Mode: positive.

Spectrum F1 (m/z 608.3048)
86.0966 ... 100 = C5H12N+ | 234.1241 ... 80 = C12H16N3O2+ | 375.2032 ... 63 | 120.0808 ... 57 = C8H10N+ | 262.1183 ... 54 = C13H16N3O3+ | 70.0655 ... 24 = C4H8N+ | 185.1284 ... 20 = C9H17N2O2+ | 72.0811 ... 16 = C4H10N+ | 217.0984 ... 15 = C12H13N2O2+ | 357.1927 ... 14
Call: Likely formula C27H41N7O9 ([M+H]+, ion C27H42N7O9+). Class: Polypeptides. It comes off at 135 s.

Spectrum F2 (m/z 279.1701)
86.0966 ... 100 = C5H12N+ | 120.0808 ... 85 = C8H10N+ | 166.0864 ... 12 = C9H12NO2+ | 121.0843 ... 8 | 279.1697 ... 7 = precursor | 87.0998 ... 6 | 84.0810 ... 3 = C5H10N+ | 132.1019 ... 2 = C6H14NO2+ | 255.0441 ... 2 | 233.1651 ... 2
Call: [M+H]+ of H-Leu-Phe-OH (C15H22N2O3); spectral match. C(C)(C)CC(N)C(=O)NC(Cc1ccccc1)C(=O)O Alternative with the same formula: H-Phe-Leu-OH (CC(C)CC(NC(=O)C(N)Cc1ccccc1)C(=O)O). It comes off at 137 s.

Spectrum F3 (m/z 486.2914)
215.1392 ... 100 = C10H19N2O3+ | 70.0655 ... 56 = C4H8N+ | 302.1704 ... 21 = C13H24N3O5+ | 86.0966 ... 18 = C5H12N+ | 185.0922 ... 18 = C8H13N2O3+ | 157.0973 ... 15 = C7H13N2O2+ | 185.1284 ... 12 = C9H17N2O2+ | 216.1428 ... 11 | 157.1337 ... 8 = C8H17N2O+ | 284.1608 ... 8 = C13H22N3O4+
Call: Likely formula C22H39N5O7 ([M+H]+, ion C22H40N5O7+). It comes off at 122 s.
Ranked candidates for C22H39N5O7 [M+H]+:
- CC(C)CC(NC(=O)C(C)N)C(=O)NC(CO)C(=O)N1CCCC1C(=O)NC(C(=O)O)C(C)C (in silico) (0.06)
- CC(C)CC(N)C(=O)NC(C)C(=O)NC(CO)C(=O)N1CCCC1C(=O)NC(C(=O)O)C(C)C (in silico) (0.06)
- other (0.88)

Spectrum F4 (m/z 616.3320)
86.0966 ... 100 = C5H12N+ | 197.1286 ... 78 = C10H17N2O2+ | 196.1447 ... 62 = C10H18N3O+ | 84.0446 ... 49 = C4H6NO+ | 102.0550 ... 48 = C4H8NO2+ | 214.1550 ... 46 = C10H20N3O2+ | 225.1229 ... 28 = C11H17N2O3+ | 242.1496 ... 28 = C11H20N3O3+ | 70.0655 ... 22 = C4H8N+ | 226.0829 ... 21
Call: Likely formula C26H45N7O10 ([M+H]+, ion C26H46N7O10+). It comes off at 131 s.

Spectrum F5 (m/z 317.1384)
123.0441 ... 100 = C7H7O2+ | 175.0755 ... 79 = C11H11O2+ | 299.1273 ... 44 = C18H19O4+ (H2O lost) | 149.0598 ... 30 = C9H9O2+ | 163.0755 ... 20 = C10H11O2+ | 137.0597 ... 14 = C8H9O2+ | 300.1296 ... 11 | 176.0788 ... 9 | 151.0755 ... 7 = C9H11O2+ | 124.0475 ... 7
Call: The ion is C18H21O5+. It comes off at 127 s.

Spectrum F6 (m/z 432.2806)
89.0598 ... 100 = C4H9O2+ | 133.0859 ... 62 = C6H13O3+ | 86.0966 ... 26 | 110.0713 ... 22 | 177.1124 ... 15 = C8H17O4+ | 70.0655 ... 15 | 84.0810 ... 14 | 415.2547 ... 12 = C18H39O10+ (NH3 lost) | 72.0811 ... 10 | 120.0807 ... 9
Call: The ion is C18H42NO10+. Class: Organooxygen compounds. It comes off at 131 s.

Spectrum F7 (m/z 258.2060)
258.2061 ... 100 = precursor | 240.1959 ... 39 = C14H26NO2+ (H2O lost) | 222.1855 ... 7 = C14H24NO+ (2 H2O lost) | 241.1993 ... 7 | 70.0654 ... 4 = C4H8N+ | 84.0808 ... 3 = C5H10N+ | 72.0811 ... 3 = C4H10N+ | 95.0855 ... 3 = C7H11+ | 86.0966 ... 2 = C5H12N+ | 81.0700 ... 2 = C6H9+
Call: Likely formula C14H27NO3 ([M+H]+, ion C14H28NO3+). It comes off at 133 s.
Ranked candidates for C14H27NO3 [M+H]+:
- CC1NC(CCCCCCCC(=O)O)CCC1O (0.21)
- other (0.79)

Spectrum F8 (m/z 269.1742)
269.1742 ... 100 = precursor | 233.1535 ... 55 = C15H21O2+ (2 H2O lost) | 251.1638 ... 34 = C15H23O3+ (H2O lost) | 179.1066 ... 31 | 191.1429 ... 30 = C13H19O+ (C2H6O3 lost) | 135.0803 ... 29 = C9H11O+ | 193.1221 ... 25 = C12H17O2+ (C3H8O2 lost) | 151.1117 ... 23 = C10H15O+ | 173.1324 ... 23 = C13H17+ (C2H8O4 lost) | 133.1011 ... 23 = C10H13+
Call: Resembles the [M+H-H2O]+ spectrum of Dihydroartemisinin (CC1CCC2C(C)C(O)OC3OC4(C)CCC1C32OO4, m/z 267.1591); the precursor differs by +H2. 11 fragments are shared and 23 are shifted. That gives C15H25O4+. The scaffold is a hypothesis. It comes off at 122 s.

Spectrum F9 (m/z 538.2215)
458.2651 ... 100 = C25H36N3O5+ (SO3 lost) | 222.1127 ... 69 = C12H16NO3+ | 72.0811 ... 60 = C4H10N+ | 206.1176 ... 43 = C12H16NO2+ | 459.2677 ... 30 | 294.2175 ... 22 = C16H28N3O2+ | 277.1905 ... 15 = C16H25N2O2+ | 86.0966 ... 15 = C5H12N+ | 70.0654 ... 12 = C4H8N+ | 221.1283 ... 12 = C12H17N2O2+
Call: Likely formula C25H35N3O8S ([M+H]+, ion C25H36N3O8S+). It comes off at 130 s.

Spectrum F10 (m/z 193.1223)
133.1012 ... 100 = C10H13+ (C2H4O2 lost) | 146.0601 ... 37 | 135.0440 ... 22 = C8H7O2+ (C4H10 lost) | 193.1222 ... 15 = precursor | 134.1046 ... 14 | 91.0543 ... 11 = C7H7+ | 105.0699 ... 9 = C8H9+ (C4H8O2 lost) | 131.0856 ... 8 = C10H11+ (C2H6O2 lost) | 175.1119 ... 7 = C12H15O+ (H2O lost) | 147.1169 ... 7 = C11H15+ (CH2O2 lost)
Call: The ion is C12H17O2+. It comes off at 119 s.
Ranked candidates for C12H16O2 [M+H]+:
- CC(=O)OC1CC2CC1C1CC=CC21 (0.11)
- C=C(C)C1C=CC2(C)OC(=O)CC2C1 (0.06)
- other (0.83)

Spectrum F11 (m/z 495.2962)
495.2966 ... 100 = precursor | 466.2700 ... 20 = C27H36N3O4+ (CH3N lost) | 112.1121 ... 19 = C7H14N+ | 155.1180 ... 18 = C8H15N2O+ | 100.0757 ... 18 = C5H10NO+ | 84.0809 ... 15 = C5H10N+ | 225.0911 ... 10 = C15H13O2+ | 86.0965 ... 8 = C5H12N+ | 452.2545 ... 8 = C26H34N3O4+ (C2H5N lost) | 478.2698 ... 7 = C28H36N3O4+ (NH3 lost)
Call: Likely formula C28H38N4O4 ([M+H]+, ion C28H39N4O4+). It comes off at 123 s.
Ranked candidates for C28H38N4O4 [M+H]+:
- O=C1CC2NCCCNCCCCN(CCCN1)C(=O)CCc1ccc(O)c(c1)Oc1ccc2cc1 (in silico) (0.17)
- O=C1CC2NCCCNCCCCN(CCCN1)C(=O)C(Cc1ccc(O)cc1)c1cc2ccc1O (in silico) (0.03)
- other (0.80)

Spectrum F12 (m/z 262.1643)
121.1012 ... 100 = C9H13+ | 227.1278 ... 55 = C12H19O4+ (H2O + NH3 lost) | 181.1224 ... 38 = C11H17O2+ (CH7NO3 lost) | 191.1069 ... 32 = C12H15O2+ (H9NO3 lost) | 163.1118 ... 30 = C11H15O+ (CH9NO4 lost) | 209.1176 ... 22 = C12H17O3+ (2 H2O + NH3 lost) | 244.1539 ... 18 = C12H22NO4+ (H2O lost) | 84.0809 ... 11 | 122.1044 ... 10 | 228.1313 ... 10
Call: The ion is C12H24NO5+. It comes off at 137 s.

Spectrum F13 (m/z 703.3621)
86.0965 ... 100 = C5H12N+ | 260.0876 ... 34 | 131.1180 ... 33 = C6H15N2O+ | 242.1498 ... 26 = C11H20N3O3+ | 145.0608 ... 14 = C5H9N2O3+ | 331.1248 ... 14 | 225.1238 ... 13 = C11H17N2O3+ | 462.2191 ... 8 = C18H32N5O9+ | 208.0968 ... 8 = C11H14NO3+ | 444.2082 ... 8
Call: Likely formula C29H50N8O12 ([M+H]+, ion C29H51N8O12+). It comes off at 120 s.

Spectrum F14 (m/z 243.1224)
179.1066 ... 100 = C11H15O2+ (CH2O2 + H2O lost) | 119.0855 ... 77 = C9H11+ | 165.0911 ... 61 = C10H13O2+ (C2H6O3 lost) | 161.0962 ... 39 = C11H13O+ (CH6O4 lost) | 137.0961 ... 20 = C9H13O+ | 207.1015 ... 20 = C12H15O3+ (2 H2O lost) | 133.1011 ... 19 = C10H13+ | 189.0909 ... 18 = C12H13O2+ (3 H2O lost) | 180.1099 ... 15 | 225.1123 ... 13 = C12H17O4+ (H2O lost)
Call: The ion is C12H19O5+. It comes off at 138 s.

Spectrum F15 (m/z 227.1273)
121.1012 ... 100 = C9H13+ | 163.1118 ... 26 = C11H15O+ (CH2O2 + H2O lost) | 191.1065 ... 21 = C12H15O2+ (2 H2O lost) | 181.1220 ... 13 = C11H17O2+ (CH2O2 lost) | 227.1276 ... 12 = precursor | 122.1046 ... 11 | 149.0960 ... 10 = C10H13O+ (C2H6O3 lost) | 167.0704 ... 8 = C9H11O3+ (C3H8O lost) | 209.1171 ... 7 = C12H17O3+ (H2O lost) | 167.1067 ... 6 = C10H15O2+ (C2H4O2 lost)
Call: The ion is C12H19O4+. It comes off at 136 s.
Ranked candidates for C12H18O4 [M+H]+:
- 12-hydroxyjasmonic acid, O=C(O)CC1CCC(=O)C1CC=CCCO (0.14)
- 5-[4-(5-oxooxolan-2-yl)butyl]oxolan-2-one, O=C1CCC(CCCCC2CCC(=O)O2)O1 (0.14)
- other (0.72)

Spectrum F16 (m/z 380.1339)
327.0861 ... 100 = C18H15O6+ (2 H2O + NH3 lost) | 299.0909 ... 69 = C17H15O5+ (CH7NO3 lost) | 205.0496 ... 44 = C11H9O4+ | 345.0971 ... 32 = C18H17O7+ (H2O + NH3 lost) | 328.0893 ... 24 | 123.0440 ... 23 = C7H7O2+ | 300.0945 ... 14 | 177.0546 ... 14 = C10H9O3+ | 257.0810 ... 12 = C15H13O4+ | 86.0965 ... 12
Call: Likely formula C18H18O8 ([M+NH4]+, ion C18H22NO8+). It comes off at 139 s.
Ranked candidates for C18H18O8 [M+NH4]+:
- 2,3-bis[(3,4-dihydroxyphenyl)methyl]butanedioic acid, O=C(O)C(Cc1ccc(O)c(O)c1)C(Cc1ccc(O)c(O)c1)C(=O)O (0.24)
- 2,2-bis[(3,4-dihydroxyphenyl)methyl]butanedioic acid, O=C(O)CC(Cc1ccc(O)c(O)c1)(Cc1ccc(O)c(O)c1)C(=O)O (0.04)
- other (0.72)

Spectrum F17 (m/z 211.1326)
133.1012 ... 100 = C10H13+ (C2H6O3 lost) | 151.1118 ... 75 = C10H15O+ from *C1CCC(=O)C1CC=CCC | 193.1223 ... 31 = C12H17O2+ (H2O lost) | 147.1169 ... 24 = C11H15+ (CH2O2 + H2O lost) | 211.1328 ... 23 = precursor | 155.0703 ... 21 = C8H11O3+ from *CC1C(=O)CCC1CC(=O)O | 69.0702 ... 14 = C5H9+ from *CC=CCC | 175.1118 ... 13 = C12H15O+ (2 H2O lost) | 134.1045 ... 12 | 105.0699 ... 12 = C8H9+
Call: Jasmonic acid, C12H18O3, [M+H]+, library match (level 2). SMILES C1CC(CC(=O)O)C(CC=CCC)C1=O. It comes off at 138 s.

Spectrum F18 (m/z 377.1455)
377.1456 ... 100 = precursor | 243.0876 ... 98 | 70.0655 ... 16 | 244.0914 ... 12 | 86.0965 ... 11 | 69.0339 ... 11 = C4H5O+ | 99.0441 ... 9 = C5H7O2+ | 185.0921 ... 8 | 84.0810 ... 7 | 172.0867 ... 7 = C10H10N3+
Call: [M+H]+ of C17H20N4O6. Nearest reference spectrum Riboflavin, Cc1cc2nc3c(O)nc(=O)nc-3n(CC(O)C(O)C(O)CO)c2cc1C; the fit is partial, so an isomer is as likely. It comes off at 125 s.

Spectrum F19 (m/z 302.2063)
143.1180 ... 100 = C7H15N2O+ | 86.0966 ... 92 = C5H12N+ | 162.0551 ... 72 = C9H8NO2+ | 171.1127 ... 23 = C8H15N2O2+ | 120.0808 ... 23 = C8H10N+ | 142.0864 ... 17 = C7H12NO2+ | 132.1019 ... 16 = C6H14NO2+ | 116.0705 ... 15 = C5H10NO2+ | 84.0809 ... 12 = C5H10N+ | 75.0557 ... 10 = C2H7N2O+
Call: Likely formula C14H27N3O4 ([M+H]+, ion C14H28N3O4+). It comes off at 135 s.
Ranked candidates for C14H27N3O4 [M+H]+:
- Gly-Ile-Ile, CCC(C)C(NC(=O)C(NC(=O)CN)C(C)CC)C(=O)O (0.17)
- Gly-Leu-Ile, CCC(C)C(NC(=O)C(CC(C)C)NC(=O)CN)C(=O)O (0.05)
- Gly-Ile-Leu, CCC(C)C(NC(=O)CN)C(=O)NC(CC(C)C)C(=O)O (0.04)
- other (0.74)

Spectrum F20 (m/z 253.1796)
235.1692 ... 100 = C15H23O2+ (H2O lost) | 95.0856 ... 77 = C7H11+ | 223.1694 ... 59 = C14H23O2+ (CH2O lost) | 109.1012 ... 58 = C8H13+ | 236.0375 ... 45 | 81.0701 ... 44 = C6H9+ | 107.0856 ... 37 = C8H11+ | 191.1429 ... 35 = C13H19O+ (C2H6O2 lost) | 119.0856 ... 33 = C9H11+ | 175.1481 ... 31 = C13H19+ (C2H6O3 lost)
Call: Likely formula C15H24O3 ([M+H]+, ion C15H25O3+). It comes off at 133 s.

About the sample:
Organism or sample type: Mus musculus
Mass spectrometer: Q Exactive
Preparation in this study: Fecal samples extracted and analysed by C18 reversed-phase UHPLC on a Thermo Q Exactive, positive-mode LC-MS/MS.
Strain: C57BL/6N
Medium: regular chow diet
Treatment: control (no sleep disruption)
Latitude and longitude as deposited: 42.06 N, 87.67 W
Method: C18 RP UHPLC, Q Exactive, positive mode
Material: feces
Time: day 4 of sleep disruption
Dataset: ONR MouseStudy
Accession: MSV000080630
